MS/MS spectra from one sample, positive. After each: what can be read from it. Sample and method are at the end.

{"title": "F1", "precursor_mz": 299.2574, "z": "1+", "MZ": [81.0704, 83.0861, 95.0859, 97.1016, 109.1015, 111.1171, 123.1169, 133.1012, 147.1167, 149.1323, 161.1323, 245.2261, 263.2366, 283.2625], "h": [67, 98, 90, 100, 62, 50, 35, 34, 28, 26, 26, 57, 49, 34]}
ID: The ion is C18H35O3+. Possibly formed in the source. Eluted at 5.6 min.
Annotated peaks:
- 81.0704 C6H9+
- 83.0861 C6H11+
- 95.0859 C7H11+
- 97.1016 C7H13+
- 109.1015 C8H13+
- 111.1171 C8H15+
- 123.1169 C9H15+
- 133.1012 C10H13+
- 147.1167 C11H15+
- 149.1323 C11H17+
- 161.1323 C12H17+
- 245.2261 C18H29+
- 263.2366 C18H31O+

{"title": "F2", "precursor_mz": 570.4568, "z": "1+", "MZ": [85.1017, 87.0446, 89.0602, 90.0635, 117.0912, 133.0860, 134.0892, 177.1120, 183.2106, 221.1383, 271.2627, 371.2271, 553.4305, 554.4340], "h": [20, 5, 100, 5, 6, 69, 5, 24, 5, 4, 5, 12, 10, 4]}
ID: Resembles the [M+NH4]+ spectrum of Polidocanol (CCCCCCCCCCCCOCCOCCOCCOCCOCCOCCOCCOCCOCCO, m/z 600.4681); the precursor differs by -CH2O. (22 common, 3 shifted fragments) Ion C29H64NO9+, neutral C29H60O9. Treat the relationship as a lead only. Eluted at 5.6 min.
Annotated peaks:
- 85.1017 C6H13+
- 87.0446 C4H7O2+
- 89.0602 C4H9O2+
- 117.0912 C6H13O2+
- 133.0860 C6H13O3+
- 177.1120 C8H17O4+
- 183.2106 C13H27+
- 221.1383 C10H21O5+
- 271.2627 C17H35O2+
- 371.2271 C16H35O9+
- 553.4305 C29H61O9+

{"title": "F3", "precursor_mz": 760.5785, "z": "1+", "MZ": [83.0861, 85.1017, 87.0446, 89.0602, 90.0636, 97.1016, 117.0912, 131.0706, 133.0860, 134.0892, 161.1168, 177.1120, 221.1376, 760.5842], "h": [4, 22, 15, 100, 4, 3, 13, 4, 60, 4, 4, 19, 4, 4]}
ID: Likely formula C38H78O13 ([M+NH4]+, ion C38H82NO13+). Class: Organooxygen compounds. Eluted at 5.6 min.
Candidates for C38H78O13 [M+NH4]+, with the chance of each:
- CCCCCCCCCCCCCCOCCOCCOCCOCCOCCOCCOCCOCCOCCOCCOCCOCCO: 0.30
- something else: 0.70
Annotated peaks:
- 85.1017 C6H13+
- 87.0446 C4H7O2+
- 89.0602 C4H9O2+
- 117.0912 C6H13O2+
- 131.0706 C6H11O3+
- 133.0860 C6H13O3+
- 177.1120 C8H17O4+
- 760.5842 C38H82NO13+ precursor

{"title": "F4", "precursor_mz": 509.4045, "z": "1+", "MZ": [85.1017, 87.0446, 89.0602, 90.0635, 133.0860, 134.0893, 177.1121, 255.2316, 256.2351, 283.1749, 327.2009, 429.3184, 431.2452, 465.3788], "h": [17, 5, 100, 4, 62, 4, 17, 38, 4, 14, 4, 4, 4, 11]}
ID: Likely formula C27H56O8 ([M+H]+, ion C27H57O8+). Class: Organooxygen compounds. Eluted at 5.7 min.
Candidates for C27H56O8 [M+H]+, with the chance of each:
- CCCCCCCCCCCCCOCCOCCOCCOCCOCCOCCOCCO: 0.11
- CC(C)CCCCCCCCCCOCCOCCOCCOCCOCCOCCOCCO: 0.05
- something else: 0.84
Annotated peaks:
- 85.1017 C6H13+
- 87.0446 C4H7O2+
- 255.2316 C16H31O2+
- 283.1749 C12H27O7+
- 327.2009 C14H31O8+
- 465.3788 C25H53O7+

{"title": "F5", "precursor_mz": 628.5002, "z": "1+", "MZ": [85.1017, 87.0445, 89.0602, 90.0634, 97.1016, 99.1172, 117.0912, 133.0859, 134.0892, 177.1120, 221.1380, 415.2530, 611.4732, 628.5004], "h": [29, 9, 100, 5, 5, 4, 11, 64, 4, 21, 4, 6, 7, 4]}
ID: Level 3: related to the [M+NH4]+ ion of Polidocanol, CCCCCCCCCCCCOCCOCCOCCOCCOCCOCCOCCOCCOCCO, with +C2H4 (+28.0313 Da). 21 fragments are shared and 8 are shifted. Ion C32H70NO10+, neutral C32H66O10. Likely change: C2H4 more (chain two carbons longer, or two methyls). The link is tentative. Eluted at 5.7 min.
Annotated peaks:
- 85.1017 C6H13+
- 87.0445 C4H7O2+
- 89.0602 C4H9O2+
- 97.1016 C7H13+
- 99.1172 C7H15+
- 117.0912 C6H13O2+
- 133.0859 C6H13O3+
- 177.1120 C8H17O4+
- 221.1380 C10H21O5+
- 415.2530 C18H39O10+
- 611.4732 C32H67O10+
- 628.5004 C32H70NO10+ precursor

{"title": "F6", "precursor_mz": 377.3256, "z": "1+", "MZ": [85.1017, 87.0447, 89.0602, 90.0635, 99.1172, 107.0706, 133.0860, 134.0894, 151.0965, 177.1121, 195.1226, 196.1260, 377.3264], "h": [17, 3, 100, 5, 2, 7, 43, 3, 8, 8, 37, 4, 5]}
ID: Likely formula C21H44O5 ([M+H]+, ion C21H45O5+). Class: Organooxygen compounds. Eluted at 5.7 min.
Candidates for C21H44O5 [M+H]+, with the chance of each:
- 2-[2-[2-(2-tridecoxyethoxy)ethoxy]ethoxy]ethanol, CCCCCCCCCCCCCOCCOCCOCCOCCO: 0.43
- 2-[2-[2-[2-(11-methyldodecoxy)ethoxy]ethoxy]ethoxy]ethanol, CC(C)CCCCCCCCCCOCCOCCOCCOCCO: 0.05
- something else: 0.52
Annotated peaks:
- 85.1017 C6H13+
- 107.0706 C4H11O3+
- 151.0965 C6H15O4+
- 195.1226 C8H19O5+
- 377.3264 C21H45O5+ precursor

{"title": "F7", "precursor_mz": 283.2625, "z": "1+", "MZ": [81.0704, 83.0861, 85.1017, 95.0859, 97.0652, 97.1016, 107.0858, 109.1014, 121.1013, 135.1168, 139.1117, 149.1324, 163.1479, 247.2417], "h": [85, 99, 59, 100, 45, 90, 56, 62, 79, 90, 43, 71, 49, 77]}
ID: The ion is C18H35O2+. Eluted at 5.7 min.
Annotated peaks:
- 81.0704 C6H9+
- 83.0861 C6H11+
- 85.1017 C6H13+
- 95.0859 C7H11+
- 97.0652 C6H9O+
- 97.1016 C7H13+
- 107.0858 C8H11+
- 109.1014 C8H13+
- 121.1013 C9H13+
- 135.1168 C10H15+
- 139.1117 C9H15O+
- 149.1324 C11H17+
- 247.2417 C18H31+

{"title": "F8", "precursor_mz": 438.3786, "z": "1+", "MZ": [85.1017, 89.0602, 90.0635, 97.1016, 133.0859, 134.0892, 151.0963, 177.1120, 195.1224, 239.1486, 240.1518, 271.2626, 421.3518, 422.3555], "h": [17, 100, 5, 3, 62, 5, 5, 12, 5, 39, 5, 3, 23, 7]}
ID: Likely formula C23H48O6 ([M+NH4]+, ion C23H52NO6+). Class: Organooxygen compounds. Eluted at 5.7 min.
Candidates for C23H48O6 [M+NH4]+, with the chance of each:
- 2-[2-[2-[2-(2-tridecoxyethoxy)ethoxy]ethoxy]ethoxy]ethanol, CCCCCCCCCCCCCOCCOCCOCCOCCOCCO: 0.30
- something else: 0.70
Annotated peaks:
- 85.1017 C6H13+
- 151.0963 C6H15O4+
- 195.1224 C8H19O5+
- 239.1486 C10H23O6+
- 421.3518 C23H49O6+

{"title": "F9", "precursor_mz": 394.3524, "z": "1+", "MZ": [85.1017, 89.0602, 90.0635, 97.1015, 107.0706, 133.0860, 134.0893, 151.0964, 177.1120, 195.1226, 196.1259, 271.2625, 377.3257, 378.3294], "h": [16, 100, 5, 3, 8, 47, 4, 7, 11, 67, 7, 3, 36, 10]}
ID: Likely formula C21H44O5 ([M+NH4]+, ion C21H48NO5+). Class: Organooxygen compounds. Eluted at 5.7 min.
Candidates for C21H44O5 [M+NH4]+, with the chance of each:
- 2-[2-[2-(2-tridecoxyethoxy)ethoxy]ethoxy]ethanol, CCCCCCCCCCCCCOCCOCCOCCOCCO: 0.30
- 2-[2-[2-[2-(11-methyldodecoxy)ethoxy]ethoxy]ethoxy]ethanol, CC(C)CCCCCCCCCCOCCOCCOCCOCCO: 0.05
- something else: 0.65
Annotated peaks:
- 85.1017 C6H13+
- 107.0706 C4H11O3+
- 151.0964 C6H15O4+
- 195.1226 C8H19O5+
- 377.3257 C21H45O5+

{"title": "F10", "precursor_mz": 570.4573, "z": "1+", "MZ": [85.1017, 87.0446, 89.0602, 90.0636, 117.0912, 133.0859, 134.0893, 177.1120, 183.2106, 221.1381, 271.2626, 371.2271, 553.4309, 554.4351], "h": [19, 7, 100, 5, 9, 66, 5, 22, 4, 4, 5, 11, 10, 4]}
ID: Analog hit: Polidocanol | CCCCCCCCCCCCOCCOCCOCCOCCOCCOCCOCCOCCOCCO | [M+NH4]+ | delta -30.0106 | -CH2O. (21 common, 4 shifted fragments) So [M+NH4]+ of C29H60O9. The scaffold is a hypothesis. Eluted at 5.7 min.
Annotated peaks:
- 85.1017 C6H13+
- 87.0446 C4H7O2+
- 89.0602 C4H9O2+
- 117.0912 C6H13O2+
- 133.0859 C6H13O3+
- 177.1120 C8H17O4+
- 183.2106 C13H27+
- 221.1381 C10H21O5+
- 271.2626 C17H35O2+
- 371.2271 C16H35O9+
- 553.4309 C29H61O9+

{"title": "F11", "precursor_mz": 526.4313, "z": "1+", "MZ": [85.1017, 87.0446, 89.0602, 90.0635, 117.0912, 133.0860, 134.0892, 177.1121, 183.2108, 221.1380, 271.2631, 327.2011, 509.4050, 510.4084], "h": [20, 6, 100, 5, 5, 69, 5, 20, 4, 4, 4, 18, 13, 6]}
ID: Likely formula C27H56O8 ([M+NH4]+, ion C27H60NO8+). Class: Organooxygen compounds. Eluted at 5.7 min.
Candidates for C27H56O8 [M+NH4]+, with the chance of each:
- CCCCCCCCCCCCCOCCOCCOCCOCCOCCOCCOCCO: 0.19
- CCCCCCCCCCCC(C)OCCOCCOCCOCCOCCOCCOCCO (in silico): 0.10
- something else: 0.71
Annotated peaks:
- 85.1017 C6H13+
- 87.0446 C4H7O2+
- 117.0912 C6H13O2+
- 183.2108 C13H27+
- 271.2631 C17H35O2+
- 327.2011 C14H31O8+
- 509.4050 C27H57O8+

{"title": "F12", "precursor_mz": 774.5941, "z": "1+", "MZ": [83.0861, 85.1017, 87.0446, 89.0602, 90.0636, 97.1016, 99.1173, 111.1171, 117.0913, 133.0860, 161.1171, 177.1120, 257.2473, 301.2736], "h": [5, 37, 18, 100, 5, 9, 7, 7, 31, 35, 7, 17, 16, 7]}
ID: Likely formula C39H80O13 ([M+NH4]+, ion C39H84NO13+). Class: Organooxygen compounds. Eluted at 5.7 min.
Candidates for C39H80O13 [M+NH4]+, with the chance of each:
- CCCCCCCCCCCCCCCOCCOCCOCCOCCOCCOCCOCCOCCOCCOCCOCCOCCO: 0.49
- something else: 0.51
Annotated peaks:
- 83.0861 C6H11+
- 85.1017 C6H13+
- 87.0446 C4H7O2+
- 89.0602 C4H9O2+
- 97.1016 C7H13+
- 99.1173 C7H15+
- 111.1171 C8H15+
- 117.0913 C6H13O2+
- 133.0860 C6H13O3+
- 161.1171 C8H17O3+
- 177.1120 C8H17O4+
- 257.2473 C16H33O2+
- 301.2736 C18H37O3+

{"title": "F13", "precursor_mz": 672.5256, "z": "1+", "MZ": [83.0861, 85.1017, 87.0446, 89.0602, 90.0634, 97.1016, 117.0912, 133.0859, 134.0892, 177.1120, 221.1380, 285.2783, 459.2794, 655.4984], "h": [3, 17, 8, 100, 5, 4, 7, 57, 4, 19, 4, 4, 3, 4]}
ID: Likely formula C34H70O11 ([M+NH4]+, ion C34H74NO11+). Class: Organooxygen compounds. Eluted at 5.7 min.
Candidates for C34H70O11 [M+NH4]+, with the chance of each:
- CCCCCCCCCCCCCCOCCOCCOCCOCCOCCOCCOCCOCCOCCOCCO: 0.50
- something else: 0.50
Annotated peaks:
- 85.1017 C6H13+
- 87.0446 C4H7O2+
- 89.0602 C4H9O2+
- 97.1016 C7H13+
- 117.0912 C6H13O2+
- 133.0859 C6H13O3+
- 177.1120 C8H17O4+
- 285.2783 C18H37O2+

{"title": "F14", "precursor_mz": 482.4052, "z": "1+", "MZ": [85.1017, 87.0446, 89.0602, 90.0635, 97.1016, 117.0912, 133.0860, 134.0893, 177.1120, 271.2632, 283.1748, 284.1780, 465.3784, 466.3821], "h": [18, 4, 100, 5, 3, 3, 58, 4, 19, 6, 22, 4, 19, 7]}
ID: Likely formula C25H52O7 ([M+NH4]+, ion C25H56NO7+). Class: Organooxygen compounds. Eluted at 5.7 min.
Candidates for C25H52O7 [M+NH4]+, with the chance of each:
- CCCCCCCCCCCCCOCCOCCOCCOCCOCCOCCO: 0.30
- CC(C)CCCCCCCCCCOCCOCCOCCOCCOCCOCCO: 0.09
- something else: 0.61
Annotated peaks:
- 85.1017 C6H13+
- 283.1748 C12H27O7+
- 465.3784 C25H53O7+

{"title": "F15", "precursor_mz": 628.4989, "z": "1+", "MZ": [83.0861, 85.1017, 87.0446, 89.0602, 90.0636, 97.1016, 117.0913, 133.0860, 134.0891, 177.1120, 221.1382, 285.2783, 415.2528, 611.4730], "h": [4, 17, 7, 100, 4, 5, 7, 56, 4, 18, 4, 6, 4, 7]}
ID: Level 3: related to the [M+NH4]+ ion of Polidocanol, CCCCCCCCCCCCOCCOCCOCCOCCOCCOCCOCCOCCOCCO, with +C2H4 (+28.0313 Da). (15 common, 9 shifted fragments) So [M+NH4]+ of C32H66O10. Reads as C2H4 more (chain two carbons longer, or two methyls). Treat the relationship as a lead only. Eluted at 5.8 min.
Annotated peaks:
- 83.0861 C6H11+
- 85.1017 C6H13+
- 87.0446 C4H7O2+
- 89.0602 C4H9O2+
- 97.1016 C7H13+
- 117.0913 C6H13O2+
- 133.0860 C6H13O3+
- 177.1120 C8H17O4+
- 221.1382 C10H21O5+
- 285.2783 C18H37O2+
- 415.2528 C18H39O10+
- 611.4730 C32H67O10+

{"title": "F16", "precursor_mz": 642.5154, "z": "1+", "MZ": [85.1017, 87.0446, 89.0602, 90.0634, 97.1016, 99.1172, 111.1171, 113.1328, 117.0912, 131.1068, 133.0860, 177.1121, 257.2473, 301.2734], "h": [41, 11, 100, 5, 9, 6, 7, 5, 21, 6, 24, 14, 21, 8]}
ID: The ion is C33H72NO10+. Class: Organooxygen compounds. Eluted at 5.8 min.
Annotated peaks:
- 85.1017 C6H13+
- 87.0446 C4H7O2+
- 89.0602 C4H9O2+
- 97.1016 C7H13+
- 99.1172 C7H15+
- 111.1171 C8H15+
- 113.1328 C8H17+
- 117.0912 C6H13O2+
- 131.1068 C7H15O2+
- 133.0860 C6H13O3+
- 177.1121 C8H17O4+
- 257.2473 C16H33O2+
- 301.2734 C18H37O3+

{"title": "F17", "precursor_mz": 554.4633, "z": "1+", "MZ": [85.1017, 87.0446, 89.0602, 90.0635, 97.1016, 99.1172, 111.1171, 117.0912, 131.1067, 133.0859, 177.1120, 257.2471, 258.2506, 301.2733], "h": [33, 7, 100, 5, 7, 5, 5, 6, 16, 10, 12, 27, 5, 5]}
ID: The ion is C29H64NO8+. Class: Organooxygen compounds. Eluted at 5.8 min.
Annotated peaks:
- 85.1017 C6H13+
- 87.0446 C4H7O2+
- 97.1016 C7H13+
- 99.1172 C7H15+
- 111.1171 C8H15+
- 117.0912 C6H13O2+
- 131.1067 C7H15O2+
- 257.2471 C16H33O2+
- 301.2733 C18H37O3+

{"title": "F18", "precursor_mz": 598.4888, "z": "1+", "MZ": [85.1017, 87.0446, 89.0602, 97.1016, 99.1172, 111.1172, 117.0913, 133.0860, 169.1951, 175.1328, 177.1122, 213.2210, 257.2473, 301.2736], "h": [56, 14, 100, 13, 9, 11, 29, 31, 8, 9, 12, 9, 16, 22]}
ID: The ion is C31H68NO9+. Class: Organooxygen compounds. Eluted at 5.8 min.
Annotated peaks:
- 85.1017 C6H13+
- 87.0446 C4H7O2+
- 97.1016 C7H13+
- 99.1172 C7H15+
- 111.1172 C8H15+
- 117.0913 C6H13O2+
- 169.1951 C12H25+
- 175.1328 C9H19O3+
- 213.2210 C14H29O+
- 257.2473 C16H33O2+
- 301.2736 C18H37O3+

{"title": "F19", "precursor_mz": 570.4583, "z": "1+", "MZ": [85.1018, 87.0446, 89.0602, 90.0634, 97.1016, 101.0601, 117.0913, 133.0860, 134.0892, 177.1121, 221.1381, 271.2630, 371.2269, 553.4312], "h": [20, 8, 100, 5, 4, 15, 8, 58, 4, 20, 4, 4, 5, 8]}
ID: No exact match. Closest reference: Polidocanol, CCCCCCCCCCCCOCCOCCOCCOCCOCCOCCOCCOCCOCCO ([M+NH4]+ 600.4681), shifted by -30.0106 (-CH2O). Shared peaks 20, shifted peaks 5. Ion C29H64NO9+, neutral C29H60O9. The link is tentative. Eluted at 5.8 min.
Annotated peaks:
- 85.1018 C6H13+
- 87.0446 C4H7O2+
- 89.0602 C4H9O2+
- 97.1016 C7H13+
- 101.0601 C5H9O2+
- 117.0913 C6H13O2+
- 133.0860 C6H13O3+
- 177.1121 C8H17O4+
- 221.1381 C10H21O5+
- 271.2630 C17H35O2+
- 371.2269 C16H35O9+
- 553.4312 C29H61O9+

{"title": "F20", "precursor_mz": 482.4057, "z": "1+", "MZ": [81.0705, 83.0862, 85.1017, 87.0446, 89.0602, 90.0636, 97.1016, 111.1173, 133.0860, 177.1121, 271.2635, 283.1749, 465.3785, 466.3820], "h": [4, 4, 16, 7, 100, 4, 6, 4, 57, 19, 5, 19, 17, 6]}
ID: Likely formula C25H52O7 ([M+NH4]+, ion C25H56NO7+). Class: Organooxygen compounds. Eluted at 5.8 min.
Candidates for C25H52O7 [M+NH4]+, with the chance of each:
- CCCCCCCCCCCCCOCCOCCOCCOCCOCCOCCO: 0.30
- CC(C)CCCCCCCCCCOCCOCCOCCOCCOCCOCCO: 0.12
- something else: 0.58
Annotated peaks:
- 81.0705 C6H9+
- 83.0862 C6H11+
- 85.1017 C6H13+
- 87.0446 C4H7O2+
- 97.1016 C7H13+
- 283.1749 C12H27O7+
- 465.3785 C25H53O7+

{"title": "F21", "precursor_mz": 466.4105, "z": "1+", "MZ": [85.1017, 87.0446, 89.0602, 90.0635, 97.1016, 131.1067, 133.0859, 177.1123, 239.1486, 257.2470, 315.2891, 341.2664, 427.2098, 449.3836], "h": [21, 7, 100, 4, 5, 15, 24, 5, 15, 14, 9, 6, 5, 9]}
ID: Likely formula C25H52O6 ([M+NH4]+, ion C25H56NO6+). Class: Organooxygen compounds. Eluted at 5.8 min.
Candidates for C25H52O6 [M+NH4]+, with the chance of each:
- CCCCCCCCCCCCOCCOCCOCC(C)OCC(C)OCC(C)O (in silico): 0.11
- CCCCCCCCCCCCOCC(C)OCC(C)OCC(C)OCCOCCO: 0.06
- something else: 0.83
Annotated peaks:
- 85.1017 C6H13+
- 87.0446 C4H7O2+
- 97.1016 C7H13+
- 131.1067 C7H15O2+
- 239.1486 C10H23O6+
- 449.3836 C25H53O6+

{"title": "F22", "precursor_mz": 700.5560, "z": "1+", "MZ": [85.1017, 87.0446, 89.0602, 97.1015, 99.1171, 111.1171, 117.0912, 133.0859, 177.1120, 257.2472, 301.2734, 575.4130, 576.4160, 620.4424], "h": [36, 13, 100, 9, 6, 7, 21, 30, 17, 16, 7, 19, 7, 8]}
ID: Likely formula C36H74O11 ([M+NH4]+, ion C36H78NO11+). Class: Organooxygen compounds. Eluted at 5.9 min.
Candidates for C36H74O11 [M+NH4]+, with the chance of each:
- CCCCCCCCCCCCCCCCOCCOCCOCCOCCOCCOCCOCCOCCOCCOCCO: 0.50
- something else: 0.50
Annotated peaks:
- 85.1017 C6H13+
- 87.0446 C4H7O2+
- 89.0602 C4H9O2+
- 97.1015 C7H13+
- 99.1171 C7H15+
- 111.1171 C8H15+
- 117.0912 C6H13O2+
- 133.0859 C6H13O3+
- 177.1120 C8H17O4+
- 257.2472 C16H33O2+
- 301.2734 C18H37O3+

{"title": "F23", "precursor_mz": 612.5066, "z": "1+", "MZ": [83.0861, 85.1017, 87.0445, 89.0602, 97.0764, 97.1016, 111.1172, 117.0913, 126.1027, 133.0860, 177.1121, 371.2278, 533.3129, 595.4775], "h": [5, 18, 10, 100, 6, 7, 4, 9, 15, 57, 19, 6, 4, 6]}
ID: Likely formula C32H66O9 ([M+NH4]+, ion C32H70NO9+). Class: Organooxygen compounds. Eluted at 6.0 min.
Candidates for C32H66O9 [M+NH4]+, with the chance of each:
- CCCCCCCCCCCCCCCCOCCOCCOCCOCCOCCOCCOCCOCCO: 0.52
- something else: 0.48
Annotated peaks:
- 83.0861 C6H11+
- 85.1017 C6H13+
- 87.0445 C4H7O2+
- 97.1016 C7H13+
- 117.0913 C6H13O2+
- 371.2278 C16H35O9+
- 595.4775 C32H67O9+

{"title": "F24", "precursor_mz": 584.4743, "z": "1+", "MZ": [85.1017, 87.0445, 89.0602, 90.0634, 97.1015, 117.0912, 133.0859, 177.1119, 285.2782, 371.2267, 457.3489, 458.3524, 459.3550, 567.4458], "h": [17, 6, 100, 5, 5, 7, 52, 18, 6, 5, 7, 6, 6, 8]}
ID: The ion is C30H66NO9+. Class: Organooxygen compounds. Eluted at 6.0 min.
Annotated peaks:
- 85.1017 C6H13+
- 87.0445 C4H7O2+
- 89.0602 C4H9O2+
- 97.1015 C7H13+
- 117.0912 C6H13O2+
- 133.0859 C6H13O3+
- 177.1119 C8H17O4+
- 285.2782 C18H37O2+
- 371.2267 C16H35O9+
- 567.4458 C30H63O9+

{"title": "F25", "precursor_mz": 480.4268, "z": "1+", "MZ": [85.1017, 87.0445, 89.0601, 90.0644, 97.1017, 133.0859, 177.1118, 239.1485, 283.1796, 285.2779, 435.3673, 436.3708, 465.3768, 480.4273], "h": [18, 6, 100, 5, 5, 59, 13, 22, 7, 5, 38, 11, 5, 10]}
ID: Likely formula C26H54O6 ([M+NH4]+, ion C26H58NO6+). Eluted at 6.1 min.
Candidates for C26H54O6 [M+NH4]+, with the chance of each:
- 2-[2-[2-[2-(2-hexadecoxyethoxy)ethoxy]ethoxy]ethoxy]ethanol, CCCCCCCCCCCCCCCCOCCOCCOCCOCCOCCO: 0.51
- something else: 0.49
Annotated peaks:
- 85.1017 C6H13+
- 87.0445 C4H7O2+
- 97.1017 C7H13+
- 239.1485 C10H23O6+
- 435.3673 C24H51O6+
- 480.4273 C26H58NO6+ precursor

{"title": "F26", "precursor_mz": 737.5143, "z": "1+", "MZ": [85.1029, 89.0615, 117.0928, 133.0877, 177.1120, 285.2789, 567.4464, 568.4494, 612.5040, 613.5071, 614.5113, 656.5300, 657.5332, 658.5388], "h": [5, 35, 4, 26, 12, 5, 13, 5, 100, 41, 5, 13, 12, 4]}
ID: Unknown. Eluted at 6.1 min.

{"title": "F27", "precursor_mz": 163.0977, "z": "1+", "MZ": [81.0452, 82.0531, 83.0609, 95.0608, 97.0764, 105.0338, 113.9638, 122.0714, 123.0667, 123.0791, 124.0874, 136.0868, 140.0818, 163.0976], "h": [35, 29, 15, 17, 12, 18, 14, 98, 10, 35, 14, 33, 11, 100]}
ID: The ion is C8H11N4+. Eluted at 6.2 min.
Annotated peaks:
- 81.0452 C4H5N2+
- 83.0609 C4H7N2+
- 95.0608 C5H7N2+
- 97.0764 C5H9N2+
- 122.0714 C6H8N3+
- 124.0874 C6H10N3+
- 136.0868 C7H10N3+
- 163.0976 C8H11N4+ precursor

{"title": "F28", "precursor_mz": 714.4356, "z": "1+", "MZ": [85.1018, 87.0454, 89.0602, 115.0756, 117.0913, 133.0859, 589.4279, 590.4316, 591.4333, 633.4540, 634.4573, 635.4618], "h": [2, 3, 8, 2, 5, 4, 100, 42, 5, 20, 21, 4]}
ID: Unknown. Eluted at 6.2 min.

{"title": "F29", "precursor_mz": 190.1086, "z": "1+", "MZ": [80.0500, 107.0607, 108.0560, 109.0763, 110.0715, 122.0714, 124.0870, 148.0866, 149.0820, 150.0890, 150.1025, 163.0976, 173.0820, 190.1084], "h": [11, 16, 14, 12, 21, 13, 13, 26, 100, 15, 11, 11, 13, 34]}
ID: The ion is C9H12N5+. Eluted at 6.2 min.
Annotated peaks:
- 80.0500 C5H6N+
- 107.0607 C6H7N2+
- 108.0560 C5H6N3+
- 109.0763 C6H9N2+
- 110.0715 C5H8N3+
- 122.0714 C6H8N3+
- 124.0870 C6H10N3+
- 148.0866 C8H10N3+
- 149.0820 C7H9N4+
- 150.1025 C8H12N3+
- 163.0976 C8H11N4+
- 173.0820 C9H9N4+
- 190.1084 C9H12N5+ precursor

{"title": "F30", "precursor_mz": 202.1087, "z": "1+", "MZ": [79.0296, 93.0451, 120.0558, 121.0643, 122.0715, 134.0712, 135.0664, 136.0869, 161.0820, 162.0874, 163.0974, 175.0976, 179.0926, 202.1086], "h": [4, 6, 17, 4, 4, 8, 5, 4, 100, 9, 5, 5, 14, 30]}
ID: The ion is C10H12N5+. Eluted at 6.2 min.
Annotated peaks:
- 79.0296 C4H3N2+
- 93.0451 C5H5N2+
- 120.0558 C6H6N3+
- 122.0715 C6H8N3+
- 134.0712 C7H8N3+
- 136.0869 C7H10N3+
- 161.0820 C8H9N4+
- 163.0974 C8H11N4+
- 175.0976 C9H11N4+
- 202.1086 C10H12N5+ precursor

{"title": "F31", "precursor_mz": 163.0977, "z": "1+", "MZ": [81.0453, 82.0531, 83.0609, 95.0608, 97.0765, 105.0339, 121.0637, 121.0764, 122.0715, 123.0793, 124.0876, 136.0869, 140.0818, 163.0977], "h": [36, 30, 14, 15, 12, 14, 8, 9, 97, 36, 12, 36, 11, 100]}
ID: The ion is C8H11N4+. Eluted at 6.3 min.
Annotated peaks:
- 81.0453 C4H5N2+
- 83.0609 C4H7N2+
- 95.0608 C5H7N2+
- 97.0765 C5H9N2+
- 121.0764 C7H9N2+
- 122.0715 C6H8N3+
- 124.0876 C6H10N3+
- 136.0869 C7H10N3+
- 163.0977 C8H11N4+ precursor

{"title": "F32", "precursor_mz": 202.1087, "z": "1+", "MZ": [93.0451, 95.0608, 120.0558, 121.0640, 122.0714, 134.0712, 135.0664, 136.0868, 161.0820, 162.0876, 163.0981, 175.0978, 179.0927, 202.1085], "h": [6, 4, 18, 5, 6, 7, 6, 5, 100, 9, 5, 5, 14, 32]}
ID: The ion is C10H12N5+. Eluted at 6.3 min.
Annotated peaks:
- 93.0451 C5H5N2+
- 95.0608 C5H7N2+
- 120.0558 C6H6N3+
- 122.0714 C6H8N3+
- 134.0712 C7H8N3+
- 136.0868 C7H10N3+
- 161.0820 C8H9N4+
- 163.0981 C8H11N4+
- 175.0978 C9H11N4+
- 202.1085 C10H12N5+ precursor

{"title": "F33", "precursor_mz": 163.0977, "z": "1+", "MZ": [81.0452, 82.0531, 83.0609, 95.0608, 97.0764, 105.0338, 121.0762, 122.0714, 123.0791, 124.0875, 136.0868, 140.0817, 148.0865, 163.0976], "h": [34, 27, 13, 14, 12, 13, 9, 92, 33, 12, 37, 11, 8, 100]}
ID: The ion is C8H11N4+. Eluted at 6.4 min.
Annotated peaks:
- 81.0452 C4H5N2+
- 83.0609 C4H7N2+
- 95.0608 C5H7N2+
- 97.0764 C5H9N2+
- 121.0762 C7H9N2+
- 122.0714 C6H8N3+
- 124.0875 C6H10N3+
- 136.0868 C7H10N3+
- 163.0976 C8H11N4+ precursor

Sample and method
Organism or sample type: Homo sapiens
Instrument: Q Exactive
Material: skin swab
Data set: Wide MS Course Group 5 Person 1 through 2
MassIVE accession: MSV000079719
